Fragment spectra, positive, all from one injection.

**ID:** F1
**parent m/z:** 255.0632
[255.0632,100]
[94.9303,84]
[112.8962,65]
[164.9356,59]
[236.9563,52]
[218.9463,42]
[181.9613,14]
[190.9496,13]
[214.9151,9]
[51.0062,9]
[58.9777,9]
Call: Not annotated. Collision energy 27.5.

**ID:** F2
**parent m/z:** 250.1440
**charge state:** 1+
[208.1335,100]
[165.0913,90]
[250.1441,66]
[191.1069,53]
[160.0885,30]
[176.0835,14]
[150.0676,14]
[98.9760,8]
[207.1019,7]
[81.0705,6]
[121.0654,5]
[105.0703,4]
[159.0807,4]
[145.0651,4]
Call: Composition C14H20NO3+; not identified further. Collision energy 27.5.
Peak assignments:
81.0705 C6H9+
105.0703 C8H9+
121.0654 C8H9O+
150.0676 C9H10O2+•
160.0885 C11H12O+•
165.0913 C10H13O2+ loss of C4H7NO
176.0835 C11H12O2+•
191.1069 C12H15O2+ loss of C2H5NO
207.1019 C12H15O3+ loss of C2H5N
208.1335 C12H18NO2+ loss of C2H2O
250.1441 C14H20NO3+ precursor

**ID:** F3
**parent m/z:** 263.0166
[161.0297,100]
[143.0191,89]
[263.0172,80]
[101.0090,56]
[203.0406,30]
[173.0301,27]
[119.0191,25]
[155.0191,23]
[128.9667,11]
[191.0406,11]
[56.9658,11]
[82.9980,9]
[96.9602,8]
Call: No confident match or formula. Collision energy 27.5.

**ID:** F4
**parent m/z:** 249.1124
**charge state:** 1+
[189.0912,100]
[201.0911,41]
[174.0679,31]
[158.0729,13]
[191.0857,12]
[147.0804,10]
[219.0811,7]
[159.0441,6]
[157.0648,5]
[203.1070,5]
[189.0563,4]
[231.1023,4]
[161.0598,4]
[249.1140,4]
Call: Composition C14H17O4+; not identified further. Collision energy 27.5.
Peak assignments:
147.0804 C10H11O+
157.0648 C11H9O+ loss of C3H8O3
158.0729 C11H10O+•
159.0441 C10H7O2+ loss of C4H10O2
174.0679 C11H10O2+•
189.0912 C12H13O2+ loss of C2H4O2
201.0911 C13H13O2+ loss of CH4O2
203.1070 C13H15O2+ loss of CH2O2
231.1023 C14H15O3+ loss of H2O
249.1140 C14H17O4+ precursor

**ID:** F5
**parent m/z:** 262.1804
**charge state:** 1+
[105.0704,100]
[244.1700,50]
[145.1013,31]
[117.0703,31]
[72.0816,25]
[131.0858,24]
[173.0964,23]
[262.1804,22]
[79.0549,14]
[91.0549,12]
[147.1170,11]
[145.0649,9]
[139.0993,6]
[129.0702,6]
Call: Composition C16H24NO2+; not identified further. Collision energy 27.5.
Peak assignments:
72.0816 C4H10N+
79.0549 C6H7+
91.0549 C7H7+
105.0704 C8H9+
117.0703 C9H9+
129.0702 C10H9+
131.0858 C10H11+
145.0649 C10H9O+
145.1013 C11H13+
147.1170 C11H15+
173.0964 C12H13O+ loss of C4H11NO
244.1700 C16H22NO+ loss of H2O
262.1804 C16H24NO2+ precursor

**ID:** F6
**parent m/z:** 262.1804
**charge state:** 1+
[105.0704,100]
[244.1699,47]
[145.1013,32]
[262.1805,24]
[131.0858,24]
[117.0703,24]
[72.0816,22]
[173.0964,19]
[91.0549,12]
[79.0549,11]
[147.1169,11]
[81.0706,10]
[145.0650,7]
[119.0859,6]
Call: Composition C16H24NO2+; not identified further. Collision energy 27.5.
Peak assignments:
72.0816 C4H10N+
79.0549 C6H7+
81.0706 C6H9+
91.0549 C7H7+
105.0704 C8H9+
117.0703 C9H9+
119.0859 C9H11+
131.0858 C10H11+
145.0650 C10H9O+
145.1013 C11H13+
147.1169 C11H15+
173.0964 C12H13O+ loss of C4H11NO
244.1699 C16H22NO+ loss of H2O
262.1805 C16H24NO2+ precursor

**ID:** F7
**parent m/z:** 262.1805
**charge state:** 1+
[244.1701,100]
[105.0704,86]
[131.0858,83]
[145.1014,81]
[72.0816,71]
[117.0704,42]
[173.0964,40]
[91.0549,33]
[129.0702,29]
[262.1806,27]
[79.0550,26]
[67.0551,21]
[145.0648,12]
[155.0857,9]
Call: Composition C16H24NO2+; not identified further. Collision energy 27.5.
Peak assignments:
67.0551 C5H7+
72.0816 C4H10N+
79.0550 C6H7+
91.0549 C7H7+
105.0704 C8H9+
117.0704 C9H9+
129.0702 C10H9+
131.0858 C10H11+
145.0648 C10H9O+
145.1014 C11H13+
173.0964 C12H13O+ loss of C4H11NO
244.1701 C16H22NO+ loss of H2O
262.1806 C16H24NO2+ precursor

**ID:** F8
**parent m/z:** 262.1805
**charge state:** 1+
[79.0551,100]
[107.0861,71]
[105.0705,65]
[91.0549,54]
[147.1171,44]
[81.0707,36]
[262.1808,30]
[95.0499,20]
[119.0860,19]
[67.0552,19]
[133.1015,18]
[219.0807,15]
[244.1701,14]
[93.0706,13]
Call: Composition C16H24NO2+; not identified further. Collision energy 27.5.
Peak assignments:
67.0552 C5H7+
79.0551 C6H7+
81.0707 C6H9+
91.0549 C7H7+
93.0706 C7H9+
95.0499 C6H7O+
105.0705 C8H9+
107.0861 C8H11+
119.0860 C9H11+
133.1015 C10H13+
147.1171 C11H15+
244.1701 C16H22NO+ loss of H2O
262.1808 C16H24NO2+ precursor

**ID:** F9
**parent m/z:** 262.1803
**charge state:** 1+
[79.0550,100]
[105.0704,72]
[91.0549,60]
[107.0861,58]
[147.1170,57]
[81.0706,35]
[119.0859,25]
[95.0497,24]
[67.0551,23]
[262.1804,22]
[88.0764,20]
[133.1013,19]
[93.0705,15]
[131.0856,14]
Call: Composition C16H24NO2+; not identified further. Collision energy 27.5.
Peak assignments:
67.0551 C5H7+
79.0550 C6H7+
81.0706 C6H9+
88.0764 C4H10NO+
91.0549 C7H7+
93.0705 C7H9+
95.0497 C6H7O+
105.0704 C8H9+
107.0861 C8H11+
119.0859 C9H11+
131.0856 C10H11+
133.1013 C10H13+
147.1170 C11H15+
262.1804 C16H24NO2+ precursor

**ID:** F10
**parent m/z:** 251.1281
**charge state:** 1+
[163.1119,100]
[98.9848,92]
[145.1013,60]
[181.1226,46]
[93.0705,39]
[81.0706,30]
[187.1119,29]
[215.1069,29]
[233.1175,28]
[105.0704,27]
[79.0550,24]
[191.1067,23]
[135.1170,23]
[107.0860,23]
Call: Composition C14H19O4+; not identified further. Collision energy 27.5.
Peak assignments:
79.0550 C6H7+
81.0706 C6H9+
93.0705 C7H9+
105.0704 C8H9+
107.0860 C8H11+
135.1170 C10H15+
145.1013 C11H13+
163.1119 C11H15O+ loss of C3H4O3
181.1226 C11H17O2+ loss of C3H2O2
187.1119 C13H15O+ loss of CH2O2 + H2O
191.1067 C12H15O2+ loss of C2H4O2
215.1069 C14H15O2+ loss of 2 H2O
233.1175 C14H17O3+ loss of H2O

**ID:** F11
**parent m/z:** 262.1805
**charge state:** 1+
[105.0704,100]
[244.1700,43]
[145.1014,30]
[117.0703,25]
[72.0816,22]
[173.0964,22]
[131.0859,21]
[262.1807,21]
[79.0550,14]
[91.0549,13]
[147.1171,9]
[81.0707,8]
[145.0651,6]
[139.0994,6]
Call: Composition C16H24NO2+; not identified further. Collision energy 27.5.
Peak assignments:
72.0816 C4H10N+
79.0550 C6H7+
81.0707 C6H9+
91.0549 C7H7+
105.0704 C8H9+
117.0703 C9H9+
131.0859 C10H11+
145.0651 C10H9O+
145.1014 C11H13+
147.1171 C11H15+
173.0964 C12H13O+ loss of C4H11NO
244.1700 C16H22NO+ loss of H2O
262.1807 C16H24NO2+ precursor

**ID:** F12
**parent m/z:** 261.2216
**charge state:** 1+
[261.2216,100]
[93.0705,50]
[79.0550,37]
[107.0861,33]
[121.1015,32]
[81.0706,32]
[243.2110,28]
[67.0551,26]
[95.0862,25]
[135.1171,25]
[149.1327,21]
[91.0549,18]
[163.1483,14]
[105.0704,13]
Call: Composition C18H29O+; not identified further. Collision energy 27.5.
Peak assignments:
67.0551 C5H7+
79.0550 C6H7+
81.0706 C6H9+
91.0549 C7H7+
93.0705 C7H9+
95.0862 C7H11+
105.0704 C8H9+
107.0861 C8H11+
121.1015 C9H13+
135.1171 C10H15+
149.1327 C11H17+
163.1483 C12H19+ loss of C6H10O
243.2110 C18H27+ loss of H2O
261.2216 C18H29O+ precursor

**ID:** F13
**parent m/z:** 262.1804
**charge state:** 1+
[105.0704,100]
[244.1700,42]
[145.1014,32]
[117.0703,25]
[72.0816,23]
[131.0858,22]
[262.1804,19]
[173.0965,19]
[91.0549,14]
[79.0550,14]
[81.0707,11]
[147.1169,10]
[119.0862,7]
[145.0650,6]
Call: Composition C16H24NO2+; not identified further. Collision energy 27.5.
Peak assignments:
72.0816 C4H10N+
79.0550 C6H7+
81.0707 C6H9+
91.0549 C7H7+
105.0704 C8H9+
117.0703 C9H9+
119.0862 C9H11+
131.0858 C10H11+
145.0650 C10H9O+
145.1014 C11H13+
147.1169 C11H15+
173.0965 C12H13O+ loss of C4H11NO
244.1700 C16H22NO+ loss of H2O
262.1804 C16H24NO2+ precursor

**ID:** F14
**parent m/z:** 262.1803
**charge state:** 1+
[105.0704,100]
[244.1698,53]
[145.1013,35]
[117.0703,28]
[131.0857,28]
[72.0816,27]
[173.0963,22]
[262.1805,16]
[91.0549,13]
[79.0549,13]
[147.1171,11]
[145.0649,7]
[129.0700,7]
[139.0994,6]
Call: Composition C16H24NO2+; not identified further. Collision energy 27.5.
Peak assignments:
72.0816 C4H10N+
79.0549 C6H7+
91.0549 C7H7+
105.0704 C8H9+
117.0703 C9H9+
129.0700 C10H9+
131.0857 C10H11+
145.0649 C10H9O+
145.1013 C11H13+
147.1171 C11H15+
173.0963 C12H13O+ loss of C4H11NO
244.1698 C16H22NO+ loss of H2O
262.1805 C16H24NO2+ precursor

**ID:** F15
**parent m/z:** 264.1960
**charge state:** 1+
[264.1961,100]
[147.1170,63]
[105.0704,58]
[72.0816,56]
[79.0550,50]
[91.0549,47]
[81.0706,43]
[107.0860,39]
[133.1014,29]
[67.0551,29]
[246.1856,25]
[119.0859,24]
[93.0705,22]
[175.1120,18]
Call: Likely formula C16H25NO2 ([M+H]+, ion C16H26NO2+). Collision energy 27.5.
Peak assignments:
67.0551 C5H7+
72.0816 C4H10N+
79.0550 C6H7+
81.0706 C6H9+
91.0549 C7H7+
93.0705 C7H9+
105.0704 C8H9+
107.0860 C8H11+
119.0859 C9H11+
133.1014 C10H13+
147.1170 C11H15+
175.1120 C12H15O+ loss of C4H11NO
246.1856 C16H24NO+ loss of H2O
264.1961 C16H26NO2+ precursor
Ranked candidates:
Hydroxy-alpha-sanshool, CC=CC=CC=CCCC=CC(=O)NCC(C)(C)O as [M+H]+: 0.46
CCC(O)C=CC=CCCC=CC(=O)NCC(C)(C)O as [M+H-H2O]+: 0.03
none of these: 0.51

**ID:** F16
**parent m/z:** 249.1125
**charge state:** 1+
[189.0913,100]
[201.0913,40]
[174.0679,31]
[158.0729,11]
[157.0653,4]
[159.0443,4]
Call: Composition C14H17O4+; not identified further. Collision energy 27.5.
Peak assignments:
157.0653 C11H9O+ loss of C3H8O3
158.0729 C11H10O+•
159.0443 C10H7O2+ loss of C4H10O2
174.0679 C11H10O2+•
189.0913 C12H13O2+ loss of C2H4O2
201.0913 C13H13O2+ loss of CH4O2

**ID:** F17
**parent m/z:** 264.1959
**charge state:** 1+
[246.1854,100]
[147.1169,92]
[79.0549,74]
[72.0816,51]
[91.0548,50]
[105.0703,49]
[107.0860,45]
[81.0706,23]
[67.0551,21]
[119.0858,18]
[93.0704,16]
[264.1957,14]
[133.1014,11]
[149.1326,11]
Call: Composition C16H26NO2+; not identified further. Collision energy 27.5.
Peak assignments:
67.0551 C5H7+
72.0816 C4H10N+
79.0549 C6H7+
81.0706 C6H9+
91.0548 C7H7+
93.0704 C7H9+
105.0703 C8H9+
107.0860 C8H11+
119.0858 C9H11+
133.1014 C10H13+
147.1169 C11H15+
149.1326 C11H17+
246.1854 C16H24NO+ loss of H2O
264.1957 C16H26NO2+ precursor

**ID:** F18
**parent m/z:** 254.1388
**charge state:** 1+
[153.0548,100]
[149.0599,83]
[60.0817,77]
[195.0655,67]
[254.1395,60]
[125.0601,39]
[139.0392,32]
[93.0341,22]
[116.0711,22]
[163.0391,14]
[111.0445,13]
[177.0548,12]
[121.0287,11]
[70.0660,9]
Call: Composition C13H20NO4+; not identified further. Likely class: Carboxylic acids and derivatives. Collision energy 27.5.
Peak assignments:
60.0817 C3H10N+
70.0660 C4H8N+
93.0341 C6H5O+
111.0445 C6H7O2+
116.0711 C5H10NO2+
121.0287 C7H5O2+
125.0601 C7H9O2+
139.0392 C7H7O3+
149.0599 C9H9O2+
153.0548 C8H9O3+
177.0548 C10H9O3+ loss of C3H11NO
195.0655 C10H11O4+ loss of C3H9N
254.1395 C13H20NO4+ precursor

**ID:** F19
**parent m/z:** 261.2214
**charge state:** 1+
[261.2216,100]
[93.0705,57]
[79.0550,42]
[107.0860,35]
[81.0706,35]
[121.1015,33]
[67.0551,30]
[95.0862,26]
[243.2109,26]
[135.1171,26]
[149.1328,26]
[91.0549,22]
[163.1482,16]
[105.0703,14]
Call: Composition C18H29O+; not identified further. Collision energy 27.5.
Peak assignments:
67.0551 C5H7+
79.0550 C6H7+
81.0706 C6H9+
91.0549 C7H7+
93.0705 C7H9+
95.0862 C7H11+
105.0703 C8H9+
107.0860 C8H11+
121.1015 C9H13+
135.1171 C10H15+
149.1328 C11H17+
163.1482 C12H19+ loss of C6H10O
243.2109 C18H27+ loss of H2O
261.2216 C18H29O+ precursor

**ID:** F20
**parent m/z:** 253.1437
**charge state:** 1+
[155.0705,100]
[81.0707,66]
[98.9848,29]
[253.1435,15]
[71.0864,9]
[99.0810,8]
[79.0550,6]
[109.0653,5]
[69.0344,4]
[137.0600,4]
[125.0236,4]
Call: Likely formula C14H20O4 ([M+H]+, ion C14H21O4+). Likely class: Pyrans. Collision energy 27.5.
Peak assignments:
69.0344 C4H5O+
71.0864 C5H11+
79.0550 C6H7+
81.0707 C6H9+
99.0810 C6H11O+
109.0653 C7H9O+
125.0236 C6H5O3+
137.0600 C8H9O2+
155.0705 C8H11O3+ loss of C6H10O
253.1435 C14H21O4+ precursor
Ranked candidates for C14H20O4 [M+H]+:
Cc1c(O)cc(C(C)C(=O)CCC(C)C)oc1=O (in silico): 0.08
CCCCCC(=O)C(C)c1cc(O)c(C)c(=O)o1 (in silico): 0.05
none of these: 0.87

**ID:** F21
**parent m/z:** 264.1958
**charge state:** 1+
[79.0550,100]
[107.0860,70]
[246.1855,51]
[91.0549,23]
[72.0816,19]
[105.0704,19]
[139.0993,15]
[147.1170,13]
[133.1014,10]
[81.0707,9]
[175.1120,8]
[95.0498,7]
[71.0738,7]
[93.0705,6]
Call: Likely formula C16H25NO2 ([M+H]+, ion C16H26NO2+). Collision energy 27.5.
Peak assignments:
72.0816 C4H10N+
79.0550 C6H7+
81.0707 C6H9+
91.0549 C7H7+
93.0705 C7H9+
95.0498 C6H7O+
105.0704 C8H9+
107.0860 C8H11+
133.1014 C10H13+
147.1170 C11H15+
175.1120 C12H15O+ loss of C4H11NO
246.1855 C16H24NO+ loss of H2O
Ranked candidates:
Hydroxy-alpha-sanshool, CC=CC=CC=CCCC=CC(=O)NCC(C)(C)O as [M+H]+: 0.46
CCC(O)C=CC=CCCC=CC(=O)NCC(C)(C)O as [M+H-H2O]+: 0.03
none of these: 0.51

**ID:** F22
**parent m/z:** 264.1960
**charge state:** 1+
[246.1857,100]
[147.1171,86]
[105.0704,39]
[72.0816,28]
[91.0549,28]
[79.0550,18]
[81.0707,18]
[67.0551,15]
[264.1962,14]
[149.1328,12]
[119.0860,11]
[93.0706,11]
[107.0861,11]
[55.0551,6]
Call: Likely formula C16H25NO2 ([M+H]+, ion C16H26NO2+). Collision energy 27.5.
Peak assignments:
55.0551 C4H7+
67.0551 C5H7+
72.0816 C4H10N+
79.0550 C6H7+
81.0707 C6H9+
91.0549 C7H7+
93.0706 C7H9+
105.0704 C8H9+
107.0861 C8H11+
119.0860 C9H11+
147.1171 C11H15+
149.1328 C11H17+
246.1857 C16H24NO+ loss of H2O
264.1962 C16H26NO2+ precursor
Ranked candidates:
Hydroxy-alpha-sanshool, CC=CC=CC=CCCC=CC(=O)NCC(C)(C)O as [M+H]+: 0.46
CCC(O)C=CC=CCCC=CC(=O)NCC(C)(C)O as [M+H-H2O]+: 0.03
none of these: 0.51

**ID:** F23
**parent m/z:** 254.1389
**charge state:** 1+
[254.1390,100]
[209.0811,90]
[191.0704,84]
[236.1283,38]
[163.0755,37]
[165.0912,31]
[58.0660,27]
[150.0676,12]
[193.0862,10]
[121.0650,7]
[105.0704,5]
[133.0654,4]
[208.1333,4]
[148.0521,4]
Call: Likely formula C13H19NO4 ([M+H]+, ion C13H20NO4+). Collision energy 27.5.
Peak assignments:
58.0660 C3H8N+
105.0704 C8H9+
121.0650 C8H9O+
133.0654 C9H9O+
150.0676 C9H10O2+•
163.0755 C10H11O2+ loss of C3H9NO2
165.0912 C10H13O2+ loss of C3H7NO2
191.0704 C11H11O3+ loss of C2H9NO
193.0862 C11H13O3+ loss of C2H7NO
208.1333 C12H18NO2+ loss of CH2O2
209.0811 C11H13O4+ loss of C2H7N
236.1283 C13H18NO3+ loss of H2O
254.1390 C13H20NO4+ precursor
Ranked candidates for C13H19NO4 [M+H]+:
COc1cc(CCN(C)C)c(C(=O)O)cc1OC (in silico): 0.16
none of these: 0.84

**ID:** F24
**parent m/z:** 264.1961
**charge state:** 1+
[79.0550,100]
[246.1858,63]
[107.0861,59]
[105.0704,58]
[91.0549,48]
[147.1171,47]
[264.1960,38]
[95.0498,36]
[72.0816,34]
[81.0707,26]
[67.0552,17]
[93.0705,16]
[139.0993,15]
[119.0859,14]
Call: Likely formula C16H25NO2 ([M+H]+, ion C16H26NO2+). Collision energy 27.5.
Peak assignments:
67.0552 C5H7+
72.0816 C4H10N+
79.0550 C6H7+
81.0707 C6H9+
91.0549 C7H7+
93.0705 C7H9+
95.0498 C6H7O+
105.0704 C8H9+
107.0861 C8H11+
119.0859 C9H11+
147.1171 C11H15+
246.1858 C16H24NO+ loss of H2O
264.1960 C16H26NO2+ precursor
Ranked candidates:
Hydroxy-alpha-sanshool, CC=CC=CC=CCCC=CC(=O)NCC(C)(C)O as [M+H]+: 0.46
CCC(O)C=CC=CCCC=CC(=O)NCC(C)(C)O as [M+H-H2O]+: 0.03
none of these: 0.51

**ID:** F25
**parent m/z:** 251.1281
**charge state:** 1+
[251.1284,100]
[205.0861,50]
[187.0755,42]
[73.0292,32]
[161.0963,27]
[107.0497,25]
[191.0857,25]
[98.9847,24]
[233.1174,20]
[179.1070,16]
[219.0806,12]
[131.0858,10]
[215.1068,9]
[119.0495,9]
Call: Likely formula C14H18O4 ([M+H]+, ion C14H19O4+). Collision energy 27.5.
Peak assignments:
73.0292 C3H5O2+
107.0497 C7H7O+
119.0495 C8H7O+
131.0858 C10H11+
161.0963 C11H13O+ loss of C3H6O3
179.1070 C11H15O2+ loss of C3H4O2
187.0755 C12H11O2+ loss of C2H8O2
205.0861 C12H13O3+ loss of C2H6O
215.1068 C14H15O2+ loss of 2 H2O
233.1174 C14H17O3+ loss of H2O
251.1284 C14H19O4+ precursor

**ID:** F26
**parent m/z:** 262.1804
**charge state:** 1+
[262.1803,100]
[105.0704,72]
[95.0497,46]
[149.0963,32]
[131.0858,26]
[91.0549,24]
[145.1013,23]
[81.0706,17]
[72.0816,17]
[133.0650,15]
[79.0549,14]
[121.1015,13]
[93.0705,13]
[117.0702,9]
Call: Composition C16H24NO2+; not identified further. Collision energy 27.5.
Peak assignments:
72.0816 C4H10N+
79.0549 C6H7+
81.0706 C6H9+
91.0549 C7H7+
93.0705 C7H9+
95.0497 C6H7O+
105.0704 C8H9+
117.0702 C9H9+
121.1015 C9H13+
131.0858 C10H11+
133.0650 C9H9O+
145.1013 C11H13+
149.0963 C10H13O+
262.1803 C16H24NO2+ precursor

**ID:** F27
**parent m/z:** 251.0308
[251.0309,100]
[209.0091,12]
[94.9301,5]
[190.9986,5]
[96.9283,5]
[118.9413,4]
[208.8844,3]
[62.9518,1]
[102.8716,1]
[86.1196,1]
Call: No confident match or formula. Collision energy 27.5.

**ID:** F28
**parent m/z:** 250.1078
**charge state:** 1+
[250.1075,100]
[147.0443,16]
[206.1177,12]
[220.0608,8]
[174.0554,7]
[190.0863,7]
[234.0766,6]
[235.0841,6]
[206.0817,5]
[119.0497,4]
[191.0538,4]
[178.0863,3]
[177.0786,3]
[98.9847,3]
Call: Composition C13H16NO4+; not identified further. Collision energy 27.5.
Peak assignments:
119.0497 C8H7O+
147.0443 C9H7O2+
174.0554 C10H8NO2+ loss of C3H8O2
177.0786 C10H11NO2+•
178.0863 C10H12NO2+ loss of C3H4O2
190.0863 C11H12NO2+ loss of C2H4O2
206.0817 C11H12NO3+ loss of C2H4O
206.1177 C12H16NO2+ loss of CO2
220.0608 C11H10NO4+ loss of C2H6
234.0766 C12H12NO4+ loss of CH4
235.0841 C12H13NO4+•
250.1075 C13H16NO4+ precursor
Ranked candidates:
COc1cc2c(cc1OC)C(C(=O)O)=[N+](C)CC2 as [M]+ (in silico): 0.13
2-(6,7-dimethoxy-3,4-dihydroisoquinolin-1-yl)acetic acid, COc1cc2c(cc1OC)C(CC(=O)O)=NCC2 as [M+H]+: 0.03
none of these: 0.84

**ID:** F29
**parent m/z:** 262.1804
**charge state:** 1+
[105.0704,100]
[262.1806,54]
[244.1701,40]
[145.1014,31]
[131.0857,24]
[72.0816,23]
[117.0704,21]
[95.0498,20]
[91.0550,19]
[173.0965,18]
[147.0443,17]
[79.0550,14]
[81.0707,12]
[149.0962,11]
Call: Composition C16H24NO2+; not identified further. Collision energy 27.5.
Peak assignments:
72.0816 C4H10N+
79.0550 C6H7+
81.0707 C6H9+
91.0550 C7H7+
95.0498 C6H7O+
105.0704 C8H9+
117.0704 C9H9+
131.0857 C10H11+
145.1014 C11H13+
147.0443 C9H7O2+
149.0962 C10H13O+
173.0965 C12H13O+ loss of C4H11NO
244.1701 C16H22NO+ loss of H2O
262.1806 C16H24NO2+ precursor

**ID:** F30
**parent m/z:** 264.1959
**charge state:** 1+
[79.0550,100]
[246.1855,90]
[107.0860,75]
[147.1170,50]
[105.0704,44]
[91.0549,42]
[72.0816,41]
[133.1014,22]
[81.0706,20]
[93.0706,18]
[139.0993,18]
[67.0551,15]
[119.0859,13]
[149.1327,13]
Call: Likely formula C16H25NO2 ([M+H]+, ion C16H26NO2+). Collision energy 27.5.
Peak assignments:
67.0551 C5H7+
72.0816 C4H10N+
79.0550 C6H7+
81.0706 C6H9+
91.0549 C7H7+
93.0706 C7H9+
105.0704 C8H9+
107.0860 C8H11+
119.0859 C9H11+
133.1014 C10H13+
147.1170 C11H15+
149.1327 C11H17+
246.1855 C16H24NO+ loss of H2O
Ranked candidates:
Hydroxy-alpha-sanshool, CC=CC=CC=CCCC=CC(=O)NCC(C)(C)O as [M+H]+: 0.46
CCC(O)C=CC=CCCC=CC(=O)NCC(C)(C)O as [M+H-H2O]+: 0.03
none of these: 0.51

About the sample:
Organism listed for the study: Zanthoxylum armatum
Mass spectrometer: Q Exactive
Title: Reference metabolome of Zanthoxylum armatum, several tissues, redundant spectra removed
